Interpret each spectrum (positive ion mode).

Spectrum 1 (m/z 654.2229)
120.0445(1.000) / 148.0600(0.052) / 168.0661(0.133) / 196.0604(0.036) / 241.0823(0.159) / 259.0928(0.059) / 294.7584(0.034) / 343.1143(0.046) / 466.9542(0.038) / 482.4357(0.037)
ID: C27H36N5O14+; most likely C27H35N5O14 as [M+H]+. No structure assigned. Likely class: Carboxylic acids and derivatives. RT 0.6 min.
Structure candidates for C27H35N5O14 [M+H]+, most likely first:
Nc1ccc(C(=O)NC(CCC(=O)NC(CCC(=O)NC(CCC(=O)NC(CCC(=O)O)C(=O)O)C(=O)O)C(=O)O)C(=O)O)cc1 (in silico): 22%
other: 78%
Peak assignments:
120.0445 C7H6NO+
148.0600 C5H10NO4+
168.0661 C8H10NO3+
241.0823 C10H13N2O5+
259.0928 C10H15N2O6+

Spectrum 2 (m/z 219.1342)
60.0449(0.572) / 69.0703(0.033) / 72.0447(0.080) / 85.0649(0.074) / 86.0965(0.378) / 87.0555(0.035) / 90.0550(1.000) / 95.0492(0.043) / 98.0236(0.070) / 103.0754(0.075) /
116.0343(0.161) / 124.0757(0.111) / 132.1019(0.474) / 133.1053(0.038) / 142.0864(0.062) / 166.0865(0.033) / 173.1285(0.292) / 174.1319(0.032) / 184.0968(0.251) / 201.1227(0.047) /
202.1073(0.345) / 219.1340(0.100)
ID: C9H19N2O4+; most likely C9H18N2O4 as [M+H]+. No structure assigned. RT 0.6 min.
Structure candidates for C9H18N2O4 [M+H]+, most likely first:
Pantothenamide, CC(C)(CO)C(O)C(=O)NCCC(N)=O: 47%
CC(C)(CN)C(O)C(=O)NCCC(=O)O: 4%
other: 49%
Peak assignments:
60.0449 C2H6NO+
72.0447 C3H6NO+
85.0649 C5H9O+
86.0965 C5H12N+
90.0550 C3H8NO2+
95.0492 C6H7O+
98.0236 C4H4NO2+
103.0754 C5H11O2+
116.0343 C4H6NO3+
124.0757 C7H10NO+ (loss of C2H9NO3)
132.1019 C6H14NO2+ (loss of C3H5NO2)
142.0864 C7H12NO2+ (loss of C2H7NO2)
173.1285 C8H17N2O2+ (loss of CH2O2)
184.0968 C9H14NO3+ (loss of H2O + NH3)
201.1227 C9H17N2O3+ (loss of H2O)
202.1073 C9H16NO4+ (loss of NH3)
219.1340 C9H19N2O4+ (precursor)

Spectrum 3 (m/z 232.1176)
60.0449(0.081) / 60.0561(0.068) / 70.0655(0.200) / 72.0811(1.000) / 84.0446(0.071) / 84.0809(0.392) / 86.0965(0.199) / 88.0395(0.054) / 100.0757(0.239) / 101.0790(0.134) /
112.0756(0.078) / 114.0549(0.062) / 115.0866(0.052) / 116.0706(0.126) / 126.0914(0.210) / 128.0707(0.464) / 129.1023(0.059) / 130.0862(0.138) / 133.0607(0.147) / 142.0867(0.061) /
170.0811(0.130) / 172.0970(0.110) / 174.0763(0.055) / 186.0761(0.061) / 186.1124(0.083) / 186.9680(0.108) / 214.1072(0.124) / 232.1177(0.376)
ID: The ion is C10H18NO5+. RT 0.3 min.
Peak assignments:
60.0449 C2H6NO+
70.0655 C4H8N+
72.0811 C4H10N+
84.0446 C4H6NO+
84.0809 C5H10N+
86.0965 C5H12N+
88.0395 C3H6NO2+
100.0757 C5H10NO+
112.0756 C6H10NO+
114.0549 C5H8NO2+
116.0706 C5H10NO2+
126.0914 C7H12NO+
128.0707 C6H10NO2+
130.0862 C6H12NO2+
142.0867 C7H12NO2+ (loss of C3H6O3)
170.0811 C8H12NO3+ (loss of C2H6O2)
172.0970 C8H14NO3+ (loss of C2H4O2)
174.0763 C7H12NO4+ (loss of C3H6O)
186.0761 C8H12NO4+ (loss of C2H6O)
186.1124 C9H16NO3+ (loss of CH2O2)
214.1072 C10H16NO4+ (loss of H2O)
232.1177 C10H18NO5+ (precursor)

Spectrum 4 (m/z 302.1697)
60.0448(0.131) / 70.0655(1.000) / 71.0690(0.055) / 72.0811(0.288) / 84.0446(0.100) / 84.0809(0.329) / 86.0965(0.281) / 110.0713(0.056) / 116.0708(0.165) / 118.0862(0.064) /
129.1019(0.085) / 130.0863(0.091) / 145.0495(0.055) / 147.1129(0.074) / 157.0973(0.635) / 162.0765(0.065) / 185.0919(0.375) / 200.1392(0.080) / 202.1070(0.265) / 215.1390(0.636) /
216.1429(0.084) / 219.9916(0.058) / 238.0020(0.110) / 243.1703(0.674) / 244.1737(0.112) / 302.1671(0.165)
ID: C13H24N3O5+; most likely C13H23N3O5 as [M+H]+. No structure assigned. Likely class: Carboxylic acids and derivatives. RT 0.5 min.
Peak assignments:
60.0448 C2H6NO+
70.0655 C4H8N+
72.0811 C4H10N+
84.0446 C4H6NO+
84.0809 C5H10N+
86.0965 C5H12N+
110.0713 C5H8N3+
116.0708 C5H10NO2+
118.0862 C5H12NO2+
129.1019 C6H13N2O+
130.0863 C6H12NO2+
145.0495 C6H9O4+
147.1129 C6H15N2O2+
157.0973 C7H13N2O2+
162.0765 C6H12NO4+
185.0919 C8H13N2O3+
200.1392 C9H18N3O2+
202.1070 C9H16NO4+
215.1390 C10H19N2O3+ (loss of C3H5NO2)
243.1703 C12H23N2O3+ (loss of CHNO2)

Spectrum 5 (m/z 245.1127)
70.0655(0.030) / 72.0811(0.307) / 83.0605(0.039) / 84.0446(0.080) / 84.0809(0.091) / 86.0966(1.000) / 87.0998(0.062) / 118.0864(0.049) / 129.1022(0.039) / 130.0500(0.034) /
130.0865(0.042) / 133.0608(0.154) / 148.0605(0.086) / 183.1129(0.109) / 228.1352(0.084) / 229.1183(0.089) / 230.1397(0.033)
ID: C10H17N2O5+; most likely C10H16N2O5 as [M+H]+. No structure assigned. Likely class: Carboxylic acids and derivatives. RT 0.4 min.
Peak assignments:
72.0811 C4H10N+
84.0446 C4H6NO+
84.0809 C5H10N+
86.0966 C5H12N+
118.0864 C5H12NO2+
130.0865 C6H12NO2+
133.0608 C4H9N2O3+
148.0605 C5H10NO4+ (loss of C5H7NO)
183.1129 C9H15N2O2+ (loss of CH2O3)

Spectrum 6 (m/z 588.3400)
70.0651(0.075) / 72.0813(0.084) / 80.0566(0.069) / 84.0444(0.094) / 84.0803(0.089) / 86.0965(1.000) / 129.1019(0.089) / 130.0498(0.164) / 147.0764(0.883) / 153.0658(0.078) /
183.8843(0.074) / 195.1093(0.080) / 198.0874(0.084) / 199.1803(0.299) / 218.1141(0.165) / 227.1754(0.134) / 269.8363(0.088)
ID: The ion is C25H46N7O9+. RT 1.6 min.
Peak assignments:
70.0651 C4H8N+
72.0813 C4H10N+
84.0444 C4H6NO+
84.0803 C5H10N+
86.0965 C5H12N+
129.1019 C6H13N2O+
130.0498 C5H8NO3+
147.0764 C5H11N2O3+
153.0658 C7H9N2O2+
195.1093 C5H15N4O4+
198.0874 C8H12N3O3+
199.1803 C11H23N2O+
227.1754 C12H23N2O2+

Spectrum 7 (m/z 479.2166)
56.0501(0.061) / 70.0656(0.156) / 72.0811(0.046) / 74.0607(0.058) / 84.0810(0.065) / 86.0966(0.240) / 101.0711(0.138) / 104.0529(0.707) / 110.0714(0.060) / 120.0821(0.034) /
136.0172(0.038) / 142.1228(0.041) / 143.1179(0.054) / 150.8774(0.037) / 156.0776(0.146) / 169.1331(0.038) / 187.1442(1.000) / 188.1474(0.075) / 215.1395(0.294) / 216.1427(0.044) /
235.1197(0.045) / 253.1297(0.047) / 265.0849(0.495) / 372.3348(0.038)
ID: C19H35N4O8S+; most likely C19H34N4O8S as [M+H]+. No structure assigned. RT 1.6 min.
Peak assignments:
56.0501 C3H6N+
70.0656 C4H8N+
72.0811 C4H10N+
74.0607 C3H8NO+
84.0810 C5H10N+
86.0966 C5H12N+
101.0711 C4H9N2O+
104.0529 C4H10NS+
110.0714 C5H8N3+
142.1228 C8H16NO+
143.1179 C7H15N2O+
156.0776 C6H10N3O2+
187.1442 C9H19N2O2+
215.1395 C10H19N2O3+
235.1197 C11H15N4O2+
265.0849 C9H17N2O5S+

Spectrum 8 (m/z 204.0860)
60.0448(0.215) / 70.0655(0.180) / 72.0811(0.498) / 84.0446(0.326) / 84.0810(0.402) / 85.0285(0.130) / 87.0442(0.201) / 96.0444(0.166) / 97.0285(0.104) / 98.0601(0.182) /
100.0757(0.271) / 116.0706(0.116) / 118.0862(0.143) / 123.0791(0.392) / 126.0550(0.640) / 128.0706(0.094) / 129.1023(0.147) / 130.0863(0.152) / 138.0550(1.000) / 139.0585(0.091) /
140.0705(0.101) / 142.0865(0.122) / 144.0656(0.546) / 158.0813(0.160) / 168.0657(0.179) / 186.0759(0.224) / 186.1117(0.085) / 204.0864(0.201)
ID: The ion is C8H14NO5+. RT 0.3 min.
Peak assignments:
60.0448 C2H6NO+
70.0655 C4H8N+
72.0811 C4H10N+
84.0446 C4H6NO+
84.0810 C5H10N+
85.0285 C4H5O2+
87.0442 C4H7O2+
96.0444 C5H6NO+
97.0285 C5H5O2+
98.0601 C5H8NO+
100.0757 C5H10NO+
116.0706 C5H10NO2+ (loss of C3H4O3)
118.0862 C5H12NO2+ (loss of C3H2O3)
126.0550 C6H8NO2+ (loss of C2H6O3)
128.0706 C6H10NO2+ (loss of C2H4O3)
130.0863 C6H12NO2+ (loss of C2H2O3)
138.0550 C7H8NO2+ (loss of CH6O3)
140.0705 C7H10NO2+ (loss of CH2O2 + H2O)
142.0865 C7H12NO2+ (loss of CH2O3)
144.0656 C6H10NO3+ (loss of C2H4O2)
158.0813 C7H12NO3+ (loss of CH2O2)
168.0657 C8H10NO3+ (loss of 2 H2O)
186.0759 C8H12NO4+ (loss of H2O)
204.0864 C8H14NO5+ (precursor)

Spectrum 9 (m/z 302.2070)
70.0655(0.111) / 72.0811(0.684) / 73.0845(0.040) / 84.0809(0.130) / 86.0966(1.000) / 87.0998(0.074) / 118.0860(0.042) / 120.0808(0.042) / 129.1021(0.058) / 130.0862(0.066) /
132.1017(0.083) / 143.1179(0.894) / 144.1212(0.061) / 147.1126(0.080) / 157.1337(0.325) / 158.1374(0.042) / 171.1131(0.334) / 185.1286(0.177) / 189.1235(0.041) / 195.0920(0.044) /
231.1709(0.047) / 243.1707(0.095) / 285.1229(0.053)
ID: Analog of Gly-Ile (CCC(C)C(NC(=O)CN)C(=O)O); mass difference +113.0841, +C6H11NO. (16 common, 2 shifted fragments) Likely C14H27N3O4, observed as [M+H]+. The link is tentative. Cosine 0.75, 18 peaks. RT 1.9 min.
Peak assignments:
70.0655 C4H8N+
72.0811 C4H10N+
84.0809 C5H10N+
86.0966 C5H12N+
118.0860 C5H12NO2+
120.0808 C8H10N+
129.1021 C6H13N2O+
130.0862 C6H12NO2+
132.1017 C6H14NO2+
143.1179 C7H15N2O+
147.1126 C6H15N2O2+
171.1131 C8H15N2O2+
189.1235 C8H17N2O3+
231.1709 C11H23N2O3+ (loss of C3H5NO)
243.1707 C12H23N2O3+ (loss of C2H5NO)

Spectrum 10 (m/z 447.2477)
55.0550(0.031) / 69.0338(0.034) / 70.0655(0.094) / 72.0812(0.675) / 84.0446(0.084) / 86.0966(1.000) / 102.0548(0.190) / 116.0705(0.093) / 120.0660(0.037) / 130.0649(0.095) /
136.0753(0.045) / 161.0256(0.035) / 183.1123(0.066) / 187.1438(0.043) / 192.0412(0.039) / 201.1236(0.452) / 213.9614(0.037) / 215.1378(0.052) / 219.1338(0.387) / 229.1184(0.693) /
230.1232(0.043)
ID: C19H35N4O8+; most likely C19H34N4O8 as [M+H]+. No structure assigned. RT 1.4 min.
Structure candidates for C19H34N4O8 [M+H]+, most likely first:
CCC(C)C(NC(=O)C(CCC(=O)O)NC(=O)C(N)C(C)C)C(=O)NC(CO)C(=O)O (in silico): 16%
other: 84%
Peak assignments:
70.0655 C4H8N+
72.0812 C4H10N+
84.0446 C4H6NO+
86.0966 C5H12N+
102.0548 C4H8NO2+
116.0705 C5H10NO2+
130.0649 C9H8N+
136.0753 C8H10NO+
183.1123 C9H15N2O2+
187.1438 C9H19N2O2+
201.1236 C9H17N2O3+
215.1378 C10H19N2O3+
219.1338 C9H19N2O4+
229.1184 C10H17N2O4+

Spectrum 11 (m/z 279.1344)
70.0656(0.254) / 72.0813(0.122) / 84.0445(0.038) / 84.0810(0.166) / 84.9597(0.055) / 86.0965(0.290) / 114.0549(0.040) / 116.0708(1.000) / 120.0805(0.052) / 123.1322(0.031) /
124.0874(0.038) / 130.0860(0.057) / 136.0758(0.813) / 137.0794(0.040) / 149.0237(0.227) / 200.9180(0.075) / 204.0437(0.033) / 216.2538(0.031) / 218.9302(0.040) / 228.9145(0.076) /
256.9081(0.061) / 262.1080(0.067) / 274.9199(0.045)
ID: C14H19N2O4+; most likely C14H18N2O4 as [M+H]+. No structure assigned. RT 0.8 min.
Structure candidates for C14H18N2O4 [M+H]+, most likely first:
tyrosyl-proline, NC(Cc1ccc(O)cc1)C(=O)N1CCCC1C(=O)O: 30%
other: 70%
Peak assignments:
70.0656 C4H8N+
72.0813 C4H10N+
84.0810 C5H10N+
86.0965 C5H12N+
116.0708 C5H10NO2+
120.0805 C8H10N+
130.0860 C6H12NO2+
136.0758 C8H10NO+
149.0237 C8H5O3+
262.1080 C14H16NO4+ (loss of NH3)

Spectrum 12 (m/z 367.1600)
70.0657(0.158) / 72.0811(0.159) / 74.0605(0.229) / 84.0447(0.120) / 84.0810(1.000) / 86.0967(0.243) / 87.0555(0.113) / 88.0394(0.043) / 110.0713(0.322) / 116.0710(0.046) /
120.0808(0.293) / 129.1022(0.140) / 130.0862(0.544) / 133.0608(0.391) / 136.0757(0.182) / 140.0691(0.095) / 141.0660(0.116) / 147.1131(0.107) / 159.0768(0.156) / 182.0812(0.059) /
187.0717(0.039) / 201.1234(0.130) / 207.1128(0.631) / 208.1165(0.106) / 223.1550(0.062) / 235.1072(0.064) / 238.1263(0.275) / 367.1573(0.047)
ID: C16H23N4O6+; most likely C16H22N4O6 as [M+H]+. No structure assigned. RT 0.6 min.
Peak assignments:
70.0657 C4H8N+
72.0811 C4H10N+
74.0605 C3H8NO+
84.0447 C4H6NO+
84.0810 C5H10N+
86.0967 C5H12N+
87.0555 C3H7N2O+
88.0394 C3H6NO2+
110.0713 C5H8N3+
116.0710 C5H10NO2+
120.0808 C8H10N+
129.1022 C6H13N2O+
130.0862 C6H12NO2+
133.0608 C4H9N2O3+
136.0757 C8H10NO+
141.0660 C6H9N2O2+
147.1131 C6H15N2O2+
159.0768 C6H11N2O3+
182.0812 C9H12NO3+
201.1234 C9H17N2O3+
207.1128 C11H15N2O2+
235.1072 C12H15N2O3+
367.1573 C16H23N4O6+ (precursor)

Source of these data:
Organism or sample type: Mus musculus
MS platform: Q Exactive
Preparation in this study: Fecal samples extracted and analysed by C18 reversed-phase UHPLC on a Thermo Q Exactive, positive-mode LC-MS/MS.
This injection: latitude and longitude as deposited: 42.06 N, 87.67 W; strain: C57BL/6N; medium: regular chow diet; material: feces; time: day 4 of sleep disruption; treatment: control (no sleep disruption); method: C18 RP UHPLC, Q Exactive, positive mode
Title: ONR MouseStudy
